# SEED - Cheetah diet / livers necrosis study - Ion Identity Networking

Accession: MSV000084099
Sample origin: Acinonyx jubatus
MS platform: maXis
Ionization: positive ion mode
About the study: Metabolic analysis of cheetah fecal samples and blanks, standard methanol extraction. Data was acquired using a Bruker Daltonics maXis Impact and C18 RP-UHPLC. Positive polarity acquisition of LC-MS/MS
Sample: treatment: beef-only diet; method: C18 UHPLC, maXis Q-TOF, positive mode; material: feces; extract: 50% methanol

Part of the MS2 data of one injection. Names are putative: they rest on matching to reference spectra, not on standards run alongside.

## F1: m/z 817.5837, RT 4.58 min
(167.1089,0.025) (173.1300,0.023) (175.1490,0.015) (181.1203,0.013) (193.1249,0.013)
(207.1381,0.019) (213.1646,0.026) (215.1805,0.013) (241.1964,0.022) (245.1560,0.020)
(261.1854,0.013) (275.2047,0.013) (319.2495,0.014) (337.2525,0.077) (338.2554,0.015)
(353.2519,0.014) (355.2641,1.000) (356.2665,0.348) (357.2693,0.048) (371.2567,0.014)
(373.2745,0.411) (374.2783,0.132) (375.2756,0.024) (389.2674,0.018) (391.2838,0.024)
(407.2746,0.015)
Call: The ion is C48H81O10+. Estimated probability 1.00.
Annotated peaks: m/z 337.2525 C24H33O+ | m/z 355.2641 C24H35O2+ | m/z 373.2745 C24H37O3+
Chance of each structure for C24H40O5 [2M+H]+: cholic acid, CC(CCC(=O)O)C1CCC2C3C(O)CC4CC(O)CCC4(C)C3CC(O)C12C 0.30 | other 0.70

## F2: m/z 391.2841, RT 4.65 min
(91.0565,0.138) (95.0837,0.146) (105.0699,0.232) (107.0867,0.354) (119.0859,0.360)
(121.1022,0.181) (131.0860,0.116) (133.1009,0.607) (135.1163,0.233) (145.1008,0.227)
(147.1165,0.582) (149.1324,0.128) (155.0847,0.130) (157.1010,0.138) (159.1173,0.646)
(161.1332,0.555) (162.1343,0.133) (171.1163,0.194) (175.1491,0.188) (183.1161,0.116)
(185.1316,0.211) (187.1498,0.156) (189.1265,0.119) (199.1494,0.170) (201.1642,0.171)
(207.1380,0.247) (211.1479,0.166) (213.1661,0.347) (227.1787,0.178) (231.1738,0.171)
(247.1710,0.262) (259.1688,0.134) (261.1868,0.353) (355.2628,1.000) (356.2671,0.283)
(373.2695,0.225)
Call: C24H39O4+; most likely C24H38O4 as [M+H]+. No structure assigned. Estimated probability 0.78.
Annotated peaks: m/z 105.0699 C8H9+ | m/z 119.0859 C9H11+ | m/z 121.1022 C9H13+ | m/z 131.0860 C10H11+ | m/z 133.1009 C10H13+ | m/z 135.1163 C10H15+ | m/z 145.1008 C11H13+ | m/z 147.1165 C11H15+ | m/z 149.1324 C11H17+ | m/z 155.0847 C12H11+ | m/z 157.1010 C12H13+ | m/z 159.1173 C12H15+ | m/z 161.1332 C12H17+ | m/z 171.1163 C13H15+ | m/z 175.1491 C13H19+ | m/z 183.1161 C14H15+ | m/z 185.1316 C14H17+ | m/z 201.1642 C15H21+ | m/z 207.1380 C13H19O2+ | m/z 211.1479 C16H19+ | m/z 227.1787 C17H23+ | m/z 231.1738 C16H23O+ | m/z 259.1688 C17H23O2+ | m/z 355.2628 C24H35O2+ loss of 2 H2O
Chance of each structure: CC(CCC(=O)O)C1CCC2C3CC(=O)C4CC(O)CCC4(C)C3CCC12C as [M+H]+ 0.16 | 3beta,7beta-Dihydroxychol-5-en-24-oic Acid, CC(CCC(=O)O)C1CCC2C3C(O)C=C4CC(O)CCC4(C)C3CCC12C as [M+H]+ 0.06 | Muricholic acid, CC(CCC(=O)O)C1CCC2C3C(O)C(O)C4CC(O)CCC4(C)C3CCC12C as [M+H-H2O]+ 0.04 | 12alpha-hydroxy-3-oxo-5beta-cholan-24-oate, CC(CCC(=O)O)C1CCC2C3CCC4CC(=O)CCC4(C)C3CC(O)C12C as [M+H]+ 0.04 | other 0.70

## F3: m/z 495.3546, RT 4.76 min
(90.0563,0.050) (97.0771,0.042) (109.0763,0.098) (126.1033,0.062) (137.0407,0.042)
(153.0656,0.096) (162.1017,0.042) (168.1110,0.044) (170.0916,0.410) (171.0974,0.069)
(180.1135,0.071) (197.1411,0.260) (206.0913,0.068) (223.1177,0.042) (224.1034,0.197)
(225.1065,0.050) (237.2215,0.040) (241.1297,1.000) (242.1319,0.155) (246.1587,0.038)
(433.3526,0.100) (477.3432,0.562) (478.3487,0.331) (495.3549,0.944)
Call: C26H47N4O5+; most likely C26H46N4O5 as [M+H]+. No structure assigned. Estimated probability 0.97.
Annotated peaks: m/z 109.0763 C6H9N2+ | m/z 126.1033 C6H12N3+ | m/z 153.0656 C7H9N2O2+ | m/z 162.1017 C9H12N3+ | m/z 170.0916 C7H12N3O2+ | m/z 180.1135 C9H14N3O+ | m/z 224.1034 C10H14N3O3+ | m/z 241.1297 C10H17N4O3+ | m/z 433.3526 C25H45N4O2+ loss of CH2O3 | m/z 477.3432 C26H45N4O4+ loss of H2O | m/z 495.3549 precursor
Chance of each structure for C26H46N4O5 [M+H]+: CCCCCCCCCCCCCC(O)CC(=O)NCCC(=O)NC(Cc1cncn1C)C(=O)O (in silico) 0.06 | Cn1cncc1CC(NC(=O)CCNC(=O)CCCCCCCCCCCCCCCO)C(=O)O (in silico) 0.04 | other 0.90

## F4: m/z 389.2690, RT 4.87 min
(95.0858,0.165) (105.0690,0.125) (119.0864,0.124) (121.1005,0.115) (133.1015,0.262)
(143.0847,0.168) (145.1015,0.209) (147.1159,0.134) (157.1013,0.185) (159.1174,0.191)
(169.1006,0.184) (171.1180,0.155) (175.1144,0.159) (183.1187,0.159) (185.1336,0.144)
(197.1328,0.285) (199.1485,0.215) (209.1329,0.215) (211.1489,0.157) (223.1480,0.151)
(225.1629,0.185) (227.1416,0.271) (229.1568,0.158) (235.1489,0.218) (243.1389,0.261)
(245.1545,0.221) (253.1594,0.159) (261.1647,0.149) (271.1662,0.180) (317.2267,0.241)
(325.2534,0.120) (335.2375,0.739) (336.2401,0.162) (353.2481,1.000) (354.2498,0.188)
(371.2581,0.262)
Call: The ion is C24H37O4+. Class: Steroids and steroid derivatives. Estimated probability 1.00.
Annotated peaks: m/z 95.0858 C7H11+ | m/z 105.0690 C8H9+ | m/z 119.0864 C9H11+ | m/z 121.1005 C9H13+ | m/z 133.1015 C10H13+ | m/z 143.0847 C11H11+ | m/z 145.1015 C11H13+ | m/z 157.1013 C12H13+ | m/z 159.1174 C12H15+ | m/z 169.1006 C13H13+ | m/z 185.1336 C14H17+ | m/z 197.1328 C15H17+ | m/z 199.1485 C15H19+ | m/z 209.1329 C16H17+ | m/z 211.1489 C16H19+ | m/z 225.1629 C17H21+ | m/z 243.1389 C16H19O2+ | m/z 245.1545 C16H21O2+ | m/z 317.2267 C24H29+ loss of H8O4 | m/z 325.2534 C23H33O+ loss of CH2O2 + H2O | m/z 335.2375 C24H31O+ loss of 3 H2O | m/z 353.2481 C24H33O2+ loss of 2 H2O | m/z 371.2581 C24H35O3+ loss of H2O

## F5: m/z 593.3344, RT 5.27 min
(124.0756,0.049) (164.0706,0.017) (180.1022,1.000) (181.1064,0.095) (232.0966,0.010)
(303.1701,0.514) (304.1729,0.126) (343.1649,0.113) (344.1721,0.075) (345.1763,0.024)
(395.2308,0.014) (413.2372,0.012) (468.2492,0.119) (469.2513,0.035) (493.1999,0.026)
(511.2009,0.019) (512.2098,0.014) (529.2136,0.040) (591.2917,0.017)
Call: C33H45N4O6+; most likely C33H44N4O6 as [M+H]+. No structure assigned. Estimated probability 0.98.
Annotated peaks: m/z 124.0756 C7H10NO+ | m/z 180.1022 C10H14NO2+ | m/z 303.1701 C17H23N2O3+ | m/z 343.1649 C19H23N2O4+ | m/z 468.2492 C26H34N3O5+
Chance of each structure for C33H44N4O6 [M+H]+: Urobilinogen, CCC1=C(C)C(Cc2[nH]c(Cc3[nH]c(CC4NC(=O)C(C)=C4CC)c(C)c3CCC(=O)O)c(CCC(=O)O)c2C)NC1=O 0.47 | CCC1=C(C)C(Cc2[nH]c(Cc3[nH]c(CC4NC(=O)C(CC)=C4C)c(C)c3CCC(=O)O)c(CCC(=O)O)c2C)NC1=O 0.14 | other 0.39

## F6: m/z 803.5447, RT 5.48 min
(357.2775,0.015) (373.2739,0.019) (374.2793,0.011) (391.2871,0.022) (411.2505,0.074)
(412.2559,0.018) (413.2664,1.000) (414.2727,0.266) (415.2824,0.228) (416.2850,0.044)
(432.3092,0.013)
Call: The ion is C48H76NaO8+. Class: Steroids and steroid derivatives. Estimated probability 1.00.
Annotated peaks: m/z 411.2505 C24H36NaO4+ | m/z 413.2664 C24H38NaO4+ | m/z 415.2824 C24H40NaO4+

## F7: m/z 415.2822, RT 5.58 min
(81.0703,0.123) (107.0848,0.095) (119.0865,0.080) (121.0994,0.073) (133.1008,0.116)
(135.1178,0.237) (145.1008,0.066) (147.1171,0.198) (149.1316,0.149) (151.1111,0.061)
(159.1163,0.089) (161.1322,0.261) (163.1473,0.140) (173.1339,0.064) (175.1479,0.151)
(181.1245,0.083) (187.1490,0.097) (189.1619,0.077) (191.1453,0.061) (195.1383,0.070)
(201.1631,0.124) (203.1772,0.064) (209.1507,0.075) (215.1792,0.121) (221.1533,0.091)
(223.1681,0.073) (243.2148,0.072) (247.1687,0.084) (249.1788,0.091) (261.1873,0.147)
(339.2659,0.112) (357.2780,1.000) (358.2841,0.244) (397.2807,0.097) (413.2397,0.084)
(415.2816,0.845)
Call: [M+Na]+ of C24H40O4. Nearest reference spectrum ChenoDeoxyCholic acid, CC(CCC(=O)O)C1CCC2C3C(O)CC4CC(O)CCC4(C)C3CCC12C; the fit is partial, so an isomer is as likely. The spectrum does not separate it from Deoxycholic acid (CC(CCC(=O)O)C1CCC2C3CCC4CC(O)CCC4(C)C3CC(O)C12C).
Annotated peaks: m/z 107.0848 C8H11+ | m/z 119.0865 C9H11+ | m/z 133.1008 C10H13+ | m/z 135.1178 C10H15+ | m/z 145.1008 C11H13+ | m/z 147.1171 C11H15+ | m/z 149.1316 C11H17+ | m/z 159.1163 C12H15+ | m/z 161.1322 C12H17+ | m/z 163.1473 C12H19+ | m/z 175.1479 C13H19+ | m/z 187.1490 C14H19+ | m/z 195.1383 C12H19O2+ | m/z 201.1631 C15H21+ | m/z 209.1507 C11H22NaO2+ | m/z 215.1792 C16H23+ | m/z 221.1533 C14H21O2+ | m/z 247.1687 C16H23O2+ | m/z 415.2816 precursor

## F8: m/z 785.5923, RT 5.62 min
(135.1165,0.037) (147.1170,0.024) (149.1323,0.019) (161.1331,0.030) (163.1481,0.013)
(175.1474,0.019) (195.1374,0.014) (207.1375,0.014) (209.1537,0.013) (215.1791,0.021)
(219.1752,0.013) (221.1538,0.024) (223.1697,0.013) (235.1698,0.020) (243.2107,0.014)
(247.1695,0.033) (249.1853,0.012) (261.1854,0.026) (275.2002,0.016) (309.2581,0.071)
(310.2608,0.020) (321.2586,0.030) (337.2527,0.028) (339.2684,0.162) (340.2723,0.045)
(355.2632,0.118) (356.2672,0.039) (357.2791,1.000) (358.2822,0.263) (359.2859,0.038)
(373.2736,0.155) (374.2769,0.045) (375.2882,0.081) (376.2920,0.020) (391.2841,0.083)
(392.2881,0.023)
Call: The ion is C48H81O8+. Class: Steroids and steroid derivatives. Estimated probability 1.00.
Annotated peaks: m/z 309.2581 C23H33+ | m/z 339.2684 C24H35O+ | m/z 355.2632 C24H35O2+ | m/z 357.2791 C24H37O2+ | m/z 373.2736 C24H37O3+ | m/z 375.2882 C24H39O3+ | m/z 391.2841 C24H39O4+
Chance of each structure for C24H40O4 [2M+H]+: Deoxycholic acid, CC(CCC(=O)O)C1CCC2C3CCC4CC(O)CCC4(C)C3CC(O)C12C 0.30 | ChenoDeoxyCholic acid, CC(CCC(=O)O)C1CCC2C3C(O)CC4CC(O)CCC4(C)C3CCC12C 0.13 | Hyodeoxycholic acid, CC(CCC(=O)O)C1CCC2C3CC(O)C4CC(O)CCC4(C)C3CCC12C 0.05 | CC(CCC(=O)O)C1CCC2C3CCC4CC(O)CCC4(C)C3C(O)CC12C 0.04 | 1beta,3alpha-Dihydroxy-5beta-cholan-24-oic Acid, CC(CCC(=O)O)C1CCC2C3CCC4CC(O)CC(O)C4(C)C3CCC12C 0.03 | other 0.45

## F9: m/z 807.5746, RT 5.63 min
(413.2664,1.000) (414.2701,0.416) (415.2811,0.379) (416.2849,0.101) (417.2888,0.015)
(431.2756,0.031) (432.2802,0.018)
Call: The ion is C48H80NaO8+. Estimated probability 0.96.
Annotated peaks: m/z 413.2664 C24H38NaO4+ | m/z 415.2811 C24H40NaO4+
Chance of each structure for C24H40O4 [2M+Na]+: ChenoDeoxyCholic acid, CC(CCC(=O)O)C1CCC2C3C(O)CC4CC(O)CCC4(C)C3CCC12C 0.12 | Hyodeoxycholic acid, CC(CCC(=O)O)C1CCC2C3CC(O)C4CC(O)CCC4(C)C3CCC12C 0.09 | CC(CCC(=O)O)C1CCC2C3CCC4CC(O)CCC4(C)C3C(O)CC12C 0.07 | Isodeoxycholic acid, CC(CCC(=O)O)C1CCC2C3C(O)CC4CCCCC4(C)C3CC(O)C12C 0.03 | other 0.69

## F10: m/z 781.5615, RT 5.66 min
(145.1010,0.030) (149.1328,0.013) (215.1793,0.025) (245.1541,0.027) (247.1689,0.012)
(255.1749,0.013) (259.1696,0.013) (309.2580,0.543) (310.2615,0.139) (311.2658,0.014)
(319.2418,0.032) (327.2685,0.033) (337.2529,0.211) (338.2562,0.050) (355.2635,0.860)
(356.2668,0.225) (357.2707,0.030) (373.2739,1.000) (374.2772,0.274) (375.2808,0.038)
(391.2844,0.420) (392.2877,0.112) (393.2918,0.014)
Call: The ion is C48H77O8+. Class: Steroids and steroid derivatives. Estimated probability 1.00.
Annotated peaks: m/z 309.2580 C23H33+ | m/z 337.2529 C24H33O+ | m/z 355.2635 C24H35O2+ | m/z 373.2739 C24H37O3+ | m/z 391.2844 C24H39O4+

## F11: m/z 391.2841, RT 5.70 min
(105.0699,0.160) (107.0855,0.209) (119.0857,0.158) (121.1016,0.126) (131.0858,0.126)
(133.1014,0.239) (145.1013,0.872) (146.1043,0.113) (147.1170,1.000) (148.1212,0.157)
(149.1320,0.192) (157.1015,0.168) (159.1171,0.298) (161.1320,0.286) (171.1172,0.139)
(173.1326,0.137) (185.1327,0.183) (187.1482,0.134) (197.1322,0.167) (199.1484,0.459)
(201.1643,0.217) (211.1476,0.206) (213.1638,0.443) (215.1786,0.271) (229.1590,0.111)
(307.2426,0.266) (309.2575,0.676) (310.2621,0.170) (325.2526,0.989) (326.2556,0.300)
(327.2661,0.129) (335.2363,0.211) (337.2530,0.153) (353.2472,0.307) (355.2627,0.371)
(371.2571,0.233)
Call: C24H38O4, [M+H]+: 12-Ketolithocholic acid or an isomer (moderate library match). C1CC2C(CC(=O)C3(C)C(C(C)CCC(=O)O)CCC23)C2(C)CCC(O)CC12.
Annotated peaks: m/z 105.0699 C8H9+ | m/z 107.0855 C8H11+ | m/z 119.0857 C9H11+ | m/z 121.1016 C9H13+ | m/z 131.0858 C10H11+ | m/z 133.1014 C10H13+ | m/z 145.1013 C11H13+ | m/z 147.1170 C11H15+ | m/z 149.1320 C11H17+ | m/z 157.1015 C12H13+ | m/z 159.1171 C12H15+ | m/z 161.1320 C12H17+ | m/z 171.1172 C13H15+ | m/z 173.1326 C13H17+ | m/z 185.1327 C14H17+ | m/z 187.1482 C14H19+ | m/z 199.1484 C15H19+ | m/z 201.1643 C15H21+ | m/z 211.1476 C16H19+ | m/z 213.1638 C16H21+ | m/z 215.1786 C16H23+ | m/z 229.1590 C16H21O+ | m/z 309.2575 C23H33+ loss of CH6O4 | m/z 337.2530 C24H33O+ loss of 3 H2O | m/z 355.2627 C24H35O2+ loss of 2 H2O

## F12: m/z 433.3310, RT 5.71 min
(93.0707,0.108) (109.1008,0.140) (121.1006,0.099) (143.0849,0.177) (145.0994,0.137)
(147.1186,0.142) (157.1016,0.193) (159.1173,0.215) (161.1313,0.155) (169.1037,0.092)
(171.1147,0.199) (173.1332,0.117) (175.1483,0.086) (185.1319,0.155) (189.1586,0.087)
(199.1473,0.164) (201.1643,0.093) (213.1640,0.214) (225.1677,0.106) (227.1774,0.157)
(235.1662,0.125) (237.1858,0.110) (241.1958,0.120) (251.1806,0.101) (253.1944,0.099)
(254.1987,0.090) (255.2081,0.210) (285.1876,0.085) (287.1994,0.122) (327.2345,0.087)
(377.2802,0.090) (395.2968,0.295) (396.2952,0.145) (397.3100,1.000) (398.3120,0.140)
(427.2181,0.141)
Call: The ion is C27H45O4+. Class: Steroids and steroid derivatives. Estimated probability 0.99.
Annotated peaks: m/z 93.0707 C7H9+ | m/z 109.1008 C8H13+ | m/z 121.1006 C9H13+ | m/z 143.0849 C11H11+ | m/z 157.1016 C12H13+ | m/z 159.1173 C12H15+ | m/z 173.1332 C13H17+ | m/z 175.1483 C13H19+ | m/z 185.1319 C14H17+ | m/z 199.1473 C15H19+ | m/z 201.1643 C15H21+ | m/z 213.1640 C16H21+ | m/z 237.1858 C15H25O2+ | m/z 241.1958 C18H25+ | m/z 397.3100 C27H41O2+ loss of 2 H2O

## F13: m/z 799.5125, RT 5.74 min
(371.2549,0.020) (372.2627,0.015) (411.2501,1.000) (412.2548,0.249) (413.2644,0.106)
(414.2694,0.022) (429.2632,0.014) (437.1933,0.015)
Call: The ion is C48H72NaO8+. Estimated probability 1.00.
Annotated peaks: m/z 411.2501 C24H36NaO4+

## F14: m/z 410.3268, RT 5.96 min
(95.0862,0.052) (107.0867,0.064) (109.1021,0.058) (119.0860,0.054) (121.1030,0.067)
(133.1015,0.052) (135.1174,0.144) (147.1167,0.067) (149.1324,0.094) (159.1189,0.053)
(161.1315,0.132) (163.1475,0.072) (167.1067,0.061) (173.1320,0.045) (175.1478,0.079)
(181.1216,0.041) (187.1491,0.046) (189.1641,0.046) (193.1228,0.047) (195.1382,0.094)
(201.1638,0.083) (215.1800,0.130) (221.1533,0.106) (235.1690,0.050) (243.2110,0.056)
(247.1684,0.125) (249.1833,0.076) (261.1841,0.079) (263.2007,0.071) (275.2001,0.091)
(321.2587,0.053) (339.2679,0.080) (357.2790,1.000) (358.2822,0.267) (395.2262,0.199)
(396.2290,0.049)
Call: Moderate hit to Deoxycholic acid, CC(CCC(=O)O)C1CCC2C3CCC4CC(O)CCC4(C)C3CC(O)C12C; C24H40O4 as [M+NH4]+. The formula is firmer than the structure. The isomer ChenoDeoxyCholic acid (CC(CCC(=O)O)C1CCC2C3C(O)CC4CC(O)CCC4(C)C3CCC12C) fits about as well.
Annotated peaks: m/z 95.0862 C7H11+ | m/z 109.1021 C8H13+ | m/z 119.0860 C9H11+ | m/z 133.1015 C10H13+ | m/z 135.1174 C10H15+ | m/z 147.1167 C11H15+ | m/z 149.1324 C11H17+ | m/z 163.1475 C12H19+ | m/z 175.1478 C13H19+ | m/z 181.1216 C11H17O2+ | m/z 187.1491 C14H19+ | m/z 189.1641 C14H21+ | m/z 195.1382 C12H19O2+ | m/z 201.1638 C15H21+ | m/z 215.1800 C16H23+ | m/z 221.1533 C14H21O2+ | m/z 321.2587 C24H33+ loss of H11NO4 | m/z 339.2679 C24H35O+ loss of H9NO3 | m/z 357.2790 C24H37O2+ loss of 2 H2O + NH3

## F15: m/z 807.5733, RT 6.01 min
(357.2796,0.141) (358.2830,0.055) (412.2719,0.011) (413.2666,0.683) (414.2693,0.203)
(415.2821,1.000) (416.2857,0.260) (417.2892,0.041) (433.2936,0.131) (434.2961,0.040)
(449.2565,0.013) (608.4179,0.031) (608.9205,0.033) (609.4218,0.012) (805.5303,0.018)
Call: The ion is C48H80NaO8+. Estimated probability 0.96.
Annotated peaks: m/z 357.2796 C24H37O2+ | m/z 413.2666 C24H38NaO4+ | m/z 415.2821 C24H40NaO4+

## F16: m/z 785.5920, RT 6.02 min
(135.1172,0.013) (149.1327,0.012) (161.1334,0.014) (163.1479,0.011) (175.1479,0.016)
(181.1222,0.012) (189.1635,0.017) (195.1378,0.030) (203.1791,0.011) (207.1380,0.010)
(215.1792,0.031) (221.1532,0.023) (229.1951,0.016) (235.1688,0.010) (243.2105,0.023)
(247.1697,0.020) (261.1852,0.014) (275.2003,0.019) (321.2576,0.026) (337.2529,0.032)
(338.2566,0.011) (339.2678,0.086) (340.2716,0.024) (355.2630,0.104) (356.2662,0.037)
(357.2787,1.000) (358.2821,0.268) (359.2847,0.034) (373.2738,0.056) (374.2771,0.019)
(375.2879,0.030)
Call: The ion is C48H81O8+. Estimated probability 1.00.
Annotated peaks: m/z 339.2678 C24H35O+ | m/z 355.2630 C24H35O2+ | m/z 357.2787 C24H37O2+ | m/z 373.2738 C24H37O3+

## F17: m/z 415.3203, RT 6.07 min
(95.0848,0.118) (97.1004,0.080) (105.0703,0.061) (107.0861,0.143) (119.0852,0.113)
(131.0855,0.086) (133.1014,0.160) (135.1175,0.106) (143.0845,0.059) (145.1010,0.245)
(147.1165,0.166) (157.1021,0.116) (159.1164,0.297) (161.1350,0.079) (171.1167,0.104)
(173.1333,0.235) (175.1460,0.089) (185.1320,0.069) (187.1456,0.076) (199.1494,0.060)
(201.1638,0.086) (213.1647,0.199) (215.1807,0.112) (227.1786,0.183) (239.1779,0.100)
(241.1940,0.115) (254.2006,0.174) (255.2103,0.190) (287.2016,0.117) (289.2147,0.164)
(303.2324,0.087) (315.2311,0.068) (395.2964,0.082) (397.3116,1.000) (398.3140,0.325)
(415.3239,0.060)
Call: C27H46O5, seen as [M+H-2H2O]+. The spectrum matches trihydroxycholestanoic acid, CC(CCCC(C)C1CCC2C3C(O)CC4CC(O)CCC4(C)C3CC(O)C12C)C(=O)O (MSI level 2).
Annotated peaks: m/z 95.0848 C7H11+ | m/z 105.0703 C8H9+ | m/z 107.0861 C8H11+ | m/z 119.0852 C9H11+ | m/z 131.0855 C10H11+ | m/z 133.1014 C10H13+ | m/z 135.1175 C10H15+ | m/z 145.1010 C11H13+ | m/z 147.1165 C11H15+ | m/z 157.1021 C12H13+ | m/z 159.1164 C12H15+ | m/z 171.1167 C13H15+ | m/z 173.1333 C13H17+ | m/z 185.1320 C14H17+ | m/z 201.1638 C15H21+ | m/z 213.1647 C16H21+ | m/z 227.1786 C17H23+ | m/z 255.2103 C19H27+ | m/z 287.2016 C19H27O2+ | m/z 303.2324 C20H31O2+ | m/z 315.2311 C21H31O2+ | m/z 397.3116 C27H41O2+ loss of H2O | m/z 415.3239 precursor

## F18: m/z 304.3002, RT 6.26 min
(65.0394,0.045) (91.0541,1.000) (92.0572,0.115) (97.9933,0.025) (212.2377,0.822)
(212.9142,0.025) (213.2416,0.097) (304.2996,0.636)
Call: Benzododecinium, CCCCCCCCCCCC[N+](C)(C)Cc1ccccc1 or a close isomer (C21H38N, [M]+). Estimated probability 0.95.
Annotated peaks: m/z 65.0394 C5H5+ | m/z 91.0541 C7H7+ | m/z 212.2377 C14H30N+ loss of C7H8 | m/z 304.2996 precursor
Chance of each structure for C21H38N [M]+: Benzododecinium, CCCCCCCCCCCC[N+](C)(C)Cc1ccccc1 0.95 | other 0.05
